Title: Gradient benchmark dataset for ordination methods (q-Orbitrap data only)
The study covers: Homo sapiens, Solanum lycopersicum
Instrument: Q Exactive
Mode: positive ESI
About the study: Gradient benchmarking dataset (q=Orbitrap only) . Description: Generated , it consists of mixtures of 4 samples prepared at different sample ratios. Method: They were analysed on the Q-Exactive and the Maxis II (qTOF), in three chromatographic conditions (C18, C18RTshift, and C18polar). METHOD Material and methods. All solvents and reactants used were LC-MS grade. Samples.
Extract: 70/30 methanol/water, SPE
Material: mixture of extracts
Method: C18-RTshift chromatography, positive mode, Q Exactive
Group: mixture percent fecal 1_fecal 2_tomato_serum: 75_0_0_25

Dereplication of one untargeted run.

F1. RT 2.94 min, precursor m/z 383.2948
81.0701(0.195) = C6H9+
93.0697(0.223) = C7H9+
95.0854(0.460) = C7H11+
105.0698(0.163) = C8H9+
107.0854(0.153) = C8H11+
109.1011(0.133) = C8H13+
119.0854(0.162) = C9H11+
121.1010(0.141)
133.1010(0.164)
135.1169(0.161)
143.0852(0.257) = C11H11+
145.1009(0.257) = C11H13+
147.1169(0.173) = C11H15+
157.1014(0.182) = C12H13+
159.1165(0.183) = C12H15+
169.1010(0.392) = C13H13+
171.1167(0.148) = C13H15+
183.1158(0.187) = C14H15+
187.1481(0.176) = C14H19+ (C12H20O2 lost)
195.1166(0.145) = C15H15+ (C11H24O2 lost)
197.1320(0.253) = C15H17+ (C11H22O2 lost)
223.1474(0.146) = C17H19+ (C9H20O2 lost)
239.1793(0.290) = C18H23+ (C8H16O2 lost)
251.1795(0.417) = C19H23+ (C7H16O2 lost)
269.1910(0.166)
347.2729(0.528) = C26H35+ (2 H2O lost)
365.2833(0.722) = C26H37O+ (H2O lost)
383.2940(1.000) = precursor
Interpretation: Composition C26H39O2+; not identified further. Estimated probability 0.99.

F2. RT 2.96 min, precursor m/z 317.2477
71.0857(0.202) = C5H11+
79.0542(0.225) = C6H7+
81.0336(0.450) = C5H5O+
81.0700(0.350) = C6H9+
83.0491(0.110) = C5H7O+
91.0543(0.228) = C7H7+
93.0698(0.275) = C7H9+
95.0491(0.192) = C6H7O+
95.0855(0.322) = C7H11+
97.1011(0.163) = C7H13+
99.0804(0.206) = C6H11O+
105.0697(0.234) = C8H9+
107.0855(0.167) = C8H11+
109.1014(0.143) = C8H13+
113.0958(0.207) = C7H13O+
119.0854(0.189) = C9H11+ (C12H22O2 lost)
121.0646(0.130) = C8H9O+ (C13H24O lost)
121.1008(0.147)
131.0852(0.228) = C10H11+ (C11H22O2 lost)
133.1009(0.136)
145.1009(0.120) = C11H13+ (C10H20O2 lost)
173.1319(0.112) = C13H17+ (C8H16O2 lost)
175.9662(0.162)
185.1326(0.138) = C14H17+ (C7H16O2 lost)
203.1427(0.153) = C14H19O+ (C7H14O lost)
299.2357(0.178) = C21H31O+ (H2O lost)
300.0540(0.211)
317.2473(1.000) = precursor
Interpretation: Composition C21H33O2+; not identified further. Estimated probability 0.96.

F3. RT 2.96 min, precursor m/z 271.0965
73.0650(0.068) = C4H9O+ (C12H6O3 lost)
79.0544(0.045) = C6H7+ (C10H8O4 lost)
81.0336(0.031)
81.0700(0.092) = C6H9+ (C10H6O4 lost)
83.0855(0.057)
91.0543(0.033)
93.0698(0.064) = C7H9+ (C9H6O4 lost)
95.0490(0.064) = C6H7O+ (C10H8O3 lost)
95.0853(0.109)
105.0700(0.077) = C8H9+ (C8H6O4 lost)
107.0489(0.277) = C7H7O+ (C9H8O3 lost)
107.0854(0.056) = C8H11+ (C8H4O4 lost)
109.0283(0.137) = C6H5O2+ (C10H10O2 lost)
109.1011(0.051)
121.0646(0.196) = C8H9O+ (C8H6O3 lost)
121.1013(0.033)
123.0438(0.058) = C7H7O2+ (C9H8O2 lost)
133.0646(0.657) = C9H9O+ (C7H6O3 lost)
139.0389(0.117) = C7H7O3+ (C9H8O lost)
145.1010(0.031)
147.1165(0.043)
151.0389(1.000) = C8H7O3+ (C8H8O lost)
161.1326(0.048)
169.0492(0.160) = C8H9O4+ (C8H6 lost)
183.0807(0.031)
199.0955(0.031)
271.0959(0.451) = precursor
Interpretation: Composition C16H15O4+; not identified further. Estimated probability 1.00.

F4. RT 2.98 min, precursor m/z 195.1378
71.0494(0.067) = C4H7O+ (C8H12O lost)
79.0543(0.281) = C6H7+ (C6H12O2 lost)
81.0335(1.000) = C5H5O+ (C7H14O lost)
81.0699(0.196) = C6H9+ (C6H10O2 lost)
83.0492(0.290) = C5H7O+ (C7H12O lost)
83.0855(0.052) = C6H11+ (C6H8O2 lost)
91.0541(0.213) = C7H7+ (C5H12O2 lost)
93.0698(0.299) = C7H9+ (C5H10O2 lost)
95.0489(0.112) = C6H7O+ (C6H12O lost)
95.0855(0.144) = C7H11+ (C5H8O2 lost)
97.0648(0.106) = C6H9O+ (C6H10O lost)
105.0698(0.118) = C8H9+ (C4H10O2 lost)
107.0490(0.116) = C7H7O+ (C5H12O lost)
107.0853(0.145) = C8H11+ (C4H8O2 lost)
109.0647(0.051) = C7H9O+ (C5H10O lost)
109.1012(0.075) = C8H13+ (C4H6O2 lost)
117.0696(0.174) = C9H9+ (C3H10O2 lost)
121.0646(0.420) = C8H9O+ (C4H10O lost)
121.1011(0.078)
131.0853(0.181) = C10H11+ (C2H8O2 lost)
133.1009(0.108)
135.0438(0.055)
135.0804(0.089) = C9H11O+ (C3H8O lost)
136.0474(0.102)
148.9770(0.054)
159.1168(0.075) = C12H15+ (2 H2O lost)
177.1277(0.051) = C12H17O+ (H2O lost)
195.1377(0.332) = precursor
Interpretation: Composition C12H19O2+; not identified further. Estimated probability 1.00.

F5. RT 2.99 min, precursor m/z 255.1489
95.0854(0.058) = C7H11+ (C9H8N2O lost)
110.0963(0.042) = C7H12N+ (C9H7NO lost)
118.0650(0.048) = C8H8N+ (C8H11NO lost)
130.0649(1.000) = C9H8N+ (C7H11NO lost)
138.0911(0.109) = C8H12NO+ (C8H7N lost)
168.0806(0.044) = C12H10N+ (C4H9NO lost)
182.0963(0.034)
185.1070(0.499) = C12H13N2+ (C4H6O lost)
195.1377(0.042)
199.1226(0.308) = C13H15N2+ (C3H4O lost)
210.1273(0.031)
227.1543(0.039)
255.1488(0.858) = precursor
Interpretation: Composition C16H19N2O+; not identified further. Estimated probability 0.99.

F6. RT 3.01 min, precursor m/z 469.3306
81.0698(0.308) = C6H9+
93.0697(0.406) = C7H9+
95.0854(0.740) = C7H11+
105.0699(0.502) = C8H9+
107.0854(0.838) = C8H11+
109.1008(0.453) = C8H13+
119.0854(1.000) = C9H11+
121.1011(0.880)
131.0855(0.455) = C10H11+
133.1009(0.506)
135.1166(0.415)
145.1010(0.923) = C11H13+
147.1167(0.444) = C11H15+
149.1327(0.321) = C11H17+
157.1012(0.337) = C12H13+
159.1168(0.668) = C12H15+
161.1324(0.349) = C12H17+
173.1321(0.562) = C13H17+
175.1480(0.463) = C13H19+
177.1633(0.329) = C13H21+
185.1322(0.440) = C14H17+
187.1481(0.961) = C14H19+
189.1635(0.377) = C14H21+
199.1478(0.932) = C15H19+
201.1633(0.972) = C15H21+
205.1585(0.905) = C14H21O+
405.3138(0.531) = C29H41O+ (CH2O2 + H2O lost)
451.3221(0.447)
Interpretation: Composition C30H45O4+; not identified further. Estimated probability 1.00.

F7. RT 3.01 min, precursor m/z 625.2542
91.0542(0.140) = C7H7+
93.0698(0.096) = C7H9+
103.0541(0.066) = C8H7+
121.0646(0.886) = C8H9O+
133.0286(0.119) = C8H5O2+
136.0756(0.147) = C8H10NO+
137.0593(0.211) = C8H9O2+
147.0434(0.098) = C9H7O2+
149.0596(0.229) = C9H9O2+
150.0672(0.146) = C9H10O2+•
161.0595(0.073) = C10H9O2+
164.0707(0.098) = C9H10NO2+
175.0384(0.281) = C10H7O3+
177.0538(0.196) = C10H9O3+
187.0384(0.105) = C11H7O3+
201.0540(0.152) = C12H9O3+
263.0699(0.069) = C17H11O3+
265.0864(0.058) = C17H13O3+
291.0634(0.067)
293.0452(0.057) = C17H9O5+
307.0948(0.072)
308.0676(1.000) = C18H12O5+•
323.0907(0.068) = C19H15O5+
325.1064(0.281) = C19H17O5+
351.0858(0.938) = C20H15O6+
462.1887(0.205)
488.1700(0.568) = C28H26NO7+ (C8H11NO lost)
625.2556(0.088) = precursor
Interpretation: Likely formula C36H36N2O8 ([M+H]+, ion C36H37N2O8+). Estimated probability 0.99.
Possible structures for C36H36N2O8 [M+H]+ (probability): COc1cc(C=C(Oc2ccc(C=CC(=O)NCCc3ccc(O)cc3)cc2OC)C(=O)NCCc2ccc(O)cc2)ccc1O 0.09; COc1ccc(C=C(Oc2ccc(C=CC(=O)NCCc3ccc(O)cc3)cc2OC)C(=O)NCCc2ccc(O)cc2)cc1O 0.08; Grossamide or its isomer, COc1cc(C2Oc3c(OC)cc(C=CC(=O)NCCc4ccc(O)cc4)cc3C2C(=O)NCCc2ccc(O)cc2)ccc1O 0.07; something else 0.76

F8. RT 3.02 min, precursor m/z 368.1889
70.0653(0.071) = C4H8N+
79.0544(0.144) = C6H7+
81.0701(0.148) = C6H9+
86.0059(0.330) = C3H4NS+
88.0392(0.079) = C3H6NO2+
91.0543(0.183) = C7H7+
93.0699(0.193) = C7H9+
95.0853(0.156) = C7H11+
98.0597(0.063) = C5H8NO+
100.1119(0.086) = C6H14N+
105.0695(0.157) = C8H9+
107.0853(0.107) = C8H11+
111.0263(0.065) = C6H7S+
116.0705(0.246) = C5H10NO2+
117.0699(0.160) = C9H9+
119.0854(0.176) = C9H11+
131.0856(0.115) = C10H11+
132.0113(0.972) = C4H6NO2S+
145.1012(0.107) = C11H13+
146.0269(0.121) = C5H8NO2S+
159.1165(0.074) = C12H15+
161.1324(0.088) = C12H17+
187.1479(0.100) = C14H19+ (C5H11NO4S lost)
192.0320(0.076) = C6H10NO4S+ (C13H20 lost)
262.1620(0.111) = C16H24NS+ (C3H6O4 lost)
308.1677(0.774) = C17H26NO2S+ (C2H4O2 lost)
322.1836(0.719) = C18H28NO2S+ (CH2O2 lost)
368.1887(1.000) = precursor
Interpretation: Likely formula C19H29NO4S ([M+H]+, ion C19H30NO4S+). Estimated probability 0.87.

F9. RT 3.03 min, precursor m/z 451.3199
81.0700(0.447) = C6H9+
93.0699(0.437) = C7H9+
95.0855(0.716) = C7H11+
105.0698(0.530) = C8H9+
107.0854(0.873) = C8H11+
109.1010(0.460) = C8H13+
119.0855(1.000) = C9H11+
121.1010(0.682)
123.1166(0.286)
131.0854(0.400) = C10H11+
133.1010(0.641)
135.1165(0.295)
145.1010(0.845) = C11H13+
147.1166(0.384) = C11H15+
157.1011(0.387) = C12H13+
159.1167(0.654) = C12H15+
161.1324(0.308) = C12H17+
171.1168(0.276) = C13H15+
173.1323(0.518) = C13H17+
175.1480(0.444) = C13H19+
185.1322(0.353) = C14H17+
187.1479(0.907) = C14H19+
199.1479(0.664) = C15H19+
201.1635(0.764) = C15H21+
205.1586(0.555) = C14H21O+
213.1634(0.400) = C16H21+
405.3152(0.895) = C29H41O+ (CH2O2 lost)
451.3214(0.576) = precursor
Interpretation: Composition C30H43O3+; not identified further. Estimated probability 1.00.

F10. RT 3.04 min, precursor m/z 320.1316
84.0808(0.044) = C5H10N+
86.0965(0.203) = C5H12N+
91.0542(0.247) = C7H7+
92.0575(0.027)
107.0489(0.048) = C7H7O+
112.0756(0.135) = C6H10NO+
123.0437(0.038) = C7H7O2+ (C10H15NOS lost)
131.0491(0.159) = C9H7O+ (C8H15NO2S lost)
135.0439(0.148) = C8H7O2+ (C9H15NOS lost)
151.0992(0.048)
152.1069(0.125) = C9H14NO+ (C8H8O2S lost)
159.0439(0.253) = C10H7O2+ (C7H15NOS lost)
160.0518(0.202) = C10H8O2+•
169.0317(0.236) = C8H9O2S+ (C9H13NO lost)
179.0526(0.035) = C10H11OS+ (C7H11NO2 lost)
187.0387(0.361) = C11H7O3+ (C6H15NS lost)
188.0466(0.712) = C11H8O3+•
189.0361(0.026)
189.0544(0.031)
193.0314(0.062) = C10H9O2S+ (C7H13NO lost)
207.0474(0.070) = C11H11O2S+ (C6H11NO lost)
217.0315(0.029)
220.0187(0.134) = C11H8O3S+•
228.2324(0.066)
235.0422(0.787) = C12H11O3S+ (C5H11N lost)
320.1312(1.000) = precursor
Interpretation: Likely formula C17H21NO3S ([M+H]+, ion C17H22NO3S+). Estimated probability 0.95.

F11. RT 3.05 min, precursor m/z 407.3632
72.0810(1.000) = C4H10N+
81.0699(0.033) = C6H9+
83.0492(0.053)
93.0698(0.033) = C7H9+
95.0855(0.039) = C7H11+
107.0853(0.049) = C8H11+
114.0911(0.060)
119.0854(0.043) = C9H11+
145.1010(0.046) = C11H13+
173.1319(0.036) = C13H17+
187.1478(0.105) = C14H19+
213.1636(0.037)
336.2889(0.149) = C21H38NO2+ (C4H9N lost)
Interpretation: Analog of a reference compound (CC(CCC(=O)O)C1CCC2C3C(O)CC4CC(NCCCCN)CCC4(C)C3CCC12C); mass difference -56.0262, -C3H4O. (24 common, 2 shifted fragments) Likely C25H46N2O2, observed as [M+H]+. The link is tentative.

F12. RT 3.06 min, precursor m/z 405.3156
81.0700(0.222) = C6H9+
93.0699(0.180) = C7H9+
95.0853(0.389) = C7H11+
105.0696(0.185) = C8H9+
107.0853(0.290) = C8H11+
109.1008(0.234) = C8H13+
119.0854(0.310) = C9H11+
121.1010(0.221)
131.0856(0.149) = C10H11+
133.1011(0.185)
145.1012(0.401) = C11H13+
147.1165(0.179) = C11H15+
157.1012(0.175) = C12H13+
159.1171(0.244) = C12H15+
161.1323(0.129) = C12H17+
171.1167(0.204) = C13H15+
173.1319(0.271) = C13H17+
175.1477(0.135) = C13H19+
183.1164(0.200) = C14H15+
185.1323(0.629) = C14H17+
187.1479(0.503) = C14H19+
189.1643(0.133) = C14H21+
197.1323(0.226) = C15H17+
199.1480(0.326) = C15H19+
201.1637(0.188) = C15H21+
213.1638(0.175) = C16H21+ (C13H20O lost)
387.3040(0.174) = C29H39+ (H2O lost)
405.3152(1.000) = precursor
Interpretation: Composition C29H41O+; not identified further. Estimated probability 0.93. Co-elutes with F6, which gives this ion as a fragment: possibly formed in the source.

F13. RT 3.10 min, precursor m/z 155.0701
71.0494(0.088) = C4H7O+ (C4H4O2 lost)
72.9373(0.322)
81.0336(0.052) = C5H5O+ (C3H6O2 lost)
90.9477(0.165)
95.0491(1.000) = C6H7O+ (C2H4O2 lost)
96.0569(0.037)
97.0648(0.094) = C6H9O+ (C2H2O2 lost)
108.9582(0.049)
112.0519(0.041)
113.9636(0.357)
123.0439(0.038)
124.0518(0.030)
125.0596(0.065) = C7H9O2+ (CH2O lost)
127.0752(0.195) = C7H11O2+ (CO lost)
131.9741(0.242)
155.0702(0.268) = precursor
Interpretation: Composition C8H11O3+; not identified further. Estimated probability 1.00.

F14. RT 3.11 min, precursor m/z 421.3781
83.0492(0.086) = C5H7O+
84.0808(0.142) = C5H10N+
86.0964(1.000) = C5H12N+
123.0551(0.062) = C6H7N2O+
128.1069(0.058) = C7H14NO+
296.1469(0.055)
304.2998(0.055) = C21H38N+ (C5H11NO2 lost)
328.2994(0.031)
336.2893(0.061) = C21H38NO2+ (C5H11N lost)
345.3273(0.040)
421.3788(0.444) = precursor
Interpretation: Ion formula probably C26H49N2O2+. Estimated probability 0.66.

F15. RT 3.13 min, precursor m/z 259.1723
71.0858(0.019) = C5H11+ (C9H16O2S lost)
75.0266(0.036) = C3H7S+ (C11H20O2 lost)
79.0543(0.053) = C6H7+ (C8H20O2S lost)
81.0700(0.130) = C6H9+ (C8H18O2S lost)
83.0856(0.272) = C6H11+ (C8H16O2S lost)
85.1012(0.025) = C6H13+ (C8H14O2S lost)
89.0420(0.028) = C4H9S+ (C10H18O2 lost)
91.0542(0.022) = C7H7+ (C7H20O2S lost)
93.0698(0.073) = C7H9+ (C7H18O2S lost)
95.0854(0.203) = C7H11+ (C7H16O2S lost)
97.0646(0.040) = C6H9O+ (C8H18OS lost)
97.1011(0.224) = C7H13+ (C7H14O2S lost)
107.0853(0.041) = C8H11+ (C6H16O2S lost)
109.1011(0.109) = C8H13+ (C6H14O2S lost)
111.0803(0.026) = C7H11O+ (C7H16OS lost)
111.1168(0.068) = C8H15+ (C6H12O2S lost)
119.0855(0.030) = C9H11+ (C5H16O2S lost)
121.1010(0.080)
123.0803(0.019) = C8H11O+ (C6H16OS lost)
133.1010(0.036)
135.1168(0.040)
136.1119(0.082)
137.0956(0.022) = C9H13O+ (C5H14OS lost)
175.1480(0.042) = C13H19+ (CH8O2S lost)
177.1637(0.029) = C13H21+ (CH6O2S lost)
231.1774(0.080) = C13H27OS+ (CO lost)
241.1616(0.024) = C14H25OS+ (H2O lost)
259.1724(1.000) = precursor
Interpretation: Composition C14H27O2S+; not identified further. Estimated probability 0.97.

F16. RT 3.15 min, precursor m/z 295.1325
93.0698(0.056) = C7H9+
107.0490(0.420) = C7H7O+ (C12H12O2 lost)
121.0647(1.000) = C8H9O+ (C11H10O2 lost)
147.0802(0.352) = C10H11O+ (C9H8O2 lost)
149.0596(0.400) = C9H9O2+ (C10H10O lost)
295.1324(0.164) = precursor
Interpretation: Composition C19H19O3+; not identified further. Estimated probability 1.00.

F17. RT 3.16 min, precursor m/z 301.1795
81.0700(0.105) = C6H9+
95.0855(0.117) = C7H11+
121.1010(0.065)
133.1010(0.069)
159.1168(0.073) = C12H15+ (C7H10O3 lost)
161.0595(0.064) = C10H9O2+ (C9H16O lost)
165.0910(0.079) = C10H13O2+ (C9H12O lost)
175.0750(0.077) = C11H11O2+ (C8H14O lost)
185.0960(0.074) = C13H13O+ (C6H12O2 lost)
189.0539(0.069) = C11H9O3+ (C8H16 lost)
195.1166(0.076) = C15H15+ (C4H10O3 lost)
199.0751(0.075) = C13H11O2+ (C6H14O lost)
203.1063(0.213) = C13H15O2+ (C6H10O lost)
213.0910(0.092) = C14H13O2+ (C5H12O lost)
215.1065(0.068) = C14H15O2+ (C5H10O lost)
217.1221(0.305) = C14H17O2+ (C5H8O lost)
219.1014(0.125) = C13H15O3+ (C6H10 lost)
223.1115(0.161) = C16H15O+ (C3H10O2 lost)
229.1218(0.142) = C15H17O2+ (C4H8O lost)
231.1014(1.000) = C14H15O3+ (C5H10 lost)
231.1348(0.078)
241.1219(0.322) = C16H17O2+ (C3H8O lost)
257.1531(0.156) = C17H21O2+ (C2H4O lost)
259.1328(0.120) = C16H19O3+ (C3H6 lost)
259.1691(0.134) = C17H23O2+ (C2H2O lost)
273.1845(0.317) = C18H25O2+ (CO lost)
283.1690(0.474) = C19H23O2+ (H2O lost)
301.1794(0.548) = precursor
Interpretation: Composition C19H25O3+; not identified further. Estimated probability 1.00.

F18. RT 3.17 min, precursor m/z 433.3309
81.0699(0.244) = C6H9+
93.0698(0.136) = C7H9+
95.0854(0.253) = C7H11+
105.0697(0.119) = C8H9+
107.0854(0.172) = C8H11+
109.1011(0.239) = C8H13+
119.0853(0.139) = C9H11+
121.1010(0.115)
133.1006(0.134)
143.0852(0.211) = C11H11+
145.1010(0.481) = C11H13+
157.1009(0.145) = C12H13+
159.1167(0.238) = C12H15+
169.1011(0.335) = C13H13+
171.1166(0.213) = C13H15+
183.1161(0.186) = C14H15+
197.1323(0.158) = C15H17+
211.1482(0.194) = C16H19+
225.1636(0.195) = C17H21+
251.1792(0.436)
253.1946(0.193)
271.2055(0.112) = C19H27O+ (C8H18O3 lost)
297.2212(0.178)
315.2319(0.135) = C21H31O2+ (C6H14O2 lost)
379.2991(0.364) = C27H39O+ (3 H2O lost)
397.3098(1.000) = C27H41O2+ (2 H2O lost)
415.3206(0.441) = C27H43O3+ (H2O lost)
433.3299(0.387) = precursor
Interpretation: Composition C27H45O4+; not identified further. Likely class: Steroids and steroid derivatives. Estimated probability 1.00.

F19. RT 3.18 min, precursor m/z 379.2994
81.0699(0.168) = C6H9+
83.0855(0.113) = C6H11+
93.0698(0.082) = C7H9+
95.0854(0.168) = C7H11+
107.0853(0.078) = C8H11+
109.1010(0.123) = C8H13+
119.0853(0.072) = C9H11+
121.1011(0.077)
143.0854(0.617) = C11H11+
145.1010(0.653) = C11H13+
157.1011(0.231) = C12H13+
159.1165(0.155) = C12H15+
169.1010(0.424) = C13H13+
171.1166(0.534) = C13H15+
183.1166(0.258) = C14H15+ (C13H24O lost)
185.1325(0.130) = C14H17+ (C13H22O lost)
195.1164(0.115) = C15H15+ (C12H24O lost)
197.1321(0.289) = C15H17+ (C12H22O lost)
199.1480(0.117) = C15H19+ (C12H20O lost)
209.1320(0.092) = C16H17+ (C11H22O lost)
223.1483(0.123) = C17H19+ (C10H20O lost)
225.1636(0.390) = C17H21+ (C10H18O lost)
251.1792(0.200) = C19H23+ (C8H16O lost)
253.1950(0.148) = C19H25+ (C8H14O lost)
297.2207(0.538) = C21H29O+ (C6H10 lost)
311.2360(0.096) = C22H31O+ (C5H8 lost)
323.2369(0.156) = C23H31O+ (C4H8 lost)
379.2988(1.000) = precursor
Interpretation: Composition C27H39O+; not identified further. Estimated probability 1.00.

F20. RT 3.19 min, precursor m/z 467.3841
70.0654(0.110) = C4H8N+
72.0810(0.874) = C4H10N+
81.0700(0.057) = C6H9+
84.0808(0.074) = C5H10N+
89.1074(0.030)
95.0853(0.060) = C7H11+
110.0962(0.036)
236.2370(0.140) = C16H30N+
290.2839(1.000) = C20H36N+ (C7H15NO4 lost)
307.3103(0.360) = C20H39N2+ (C7H12O4 lost)
450.3573(0.050) = C27H48NO4+ (NH3 lost)
467.3829(0.256) = precursor
Interpretation: Composition C27H51N2O4+; not identified further. Estimated probability 0.99.

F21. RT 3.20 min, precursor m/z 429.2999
81.0699(0.116) = C6H9+
93.0698(0.104) = C7H9+
95.0854(0.186) = C7H11+
105.0698(0.118) = C8H9+
107.0854(0.213) = C8H11+
109.0647(0.200) = C7H9O+
109.1011(0.105) = C8H13+
119.0855(0.092) = C9H11+
121.0647(0.152) = C8H9O+
125.0959(0.188)
133.1011(0.100)
135.0803(0.106) = C9H11O+
145.1009(0.144) = C11H13+
147.1168(0.091) = C11H15+
157.1011(0.099) = C12H13+
159.1164(0.090) = C12H15+
165.1272(0.128) = C11H17O+
173.0960(0.100) = C12H13O+
181.1221(0.105)
185.1323(0.144) = C14H17+
229.1584(0.210)
267.1743(0.210)
285.1849(0.158) = C19H25O2+ (C8H16O2 lost)
297.2209(0.143) = C21H29O+ (C6H12O3 lost)
315.2318(0.315) = C21H31O2+ (C6H10O2 lost)
393.2785(0.415) = C27H37O2+ (2 H2O lost)
411.2887(1.000) = C27H39O3+ (H2O lost)
429.2996(0.877) = precursor
Interpretation: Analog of (2alpha,3beta,5alpha,8xi,14xi,25S)-2,3-Dihydroxyspirost-9(11)-en-12-one (CC1CCC2(OC1)OC1CC3C4=C(CC(=O)C3(C)C1C2C)C1(C)CC(O)C(O)CC1CC4); mass difference -15.9949, -O. (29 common, 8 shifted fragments) Formula C27H40O4, [M+H]+. Reads as one oxygen fewer (a deoxy form). The formula is firmer than the structure.

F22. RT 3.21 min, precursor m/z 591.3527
81.0700(0.250) = C6H9+
85.0283(0.354) = C4H5O2+
91.0389(0.393) = C3H7O3+
95.0855(0.200) = C7H11+
97.0283(0.187) = C5H5O2+
107.0855(0.306) = C8H11+
109.0646(0.264) = C7H9O+
109.1011(0.260) = C8H13+
121.0649(0.260) = C8H9O+
125.0961(0.316) = C8H13O+
145.1009(0.201) = C11H13+
165.1270(0.212) = C11H17O+
185.1327(0.219) = C14H17+
229.1585(0.265) = C16H21O+
267.1736(0.196) = C19H23O+
279.2112(0.189) = C21H27+
285.1848(0.190) = C19H25O2+
297.2207(0.217) = C21H29O+
299.0548(0.193) = C16H11O6+
315.2317(0.206) = C21H31O2+
375.2705(0.304)
393.2785(0.919) = C27H37O2+ (C6H14O7 lost)
411.2884(0.957) = C27H39O3+ (C6H12O6 lost)
429.3009(0.434) = C27H41O4+ (C6H10O5 lost)
477.2846(0.297) = C27H41O7+ (C6H10O2 lost)
555.3311(0.256) = C33H47O7+ (2 H2O lost)
573.3409(1.000) = C33H49O8+ (H2O lost)
591.3517(0.966) = precursor
Interpretation: Composition C33H51O9+; not identified further. Estimated probability 1.00.
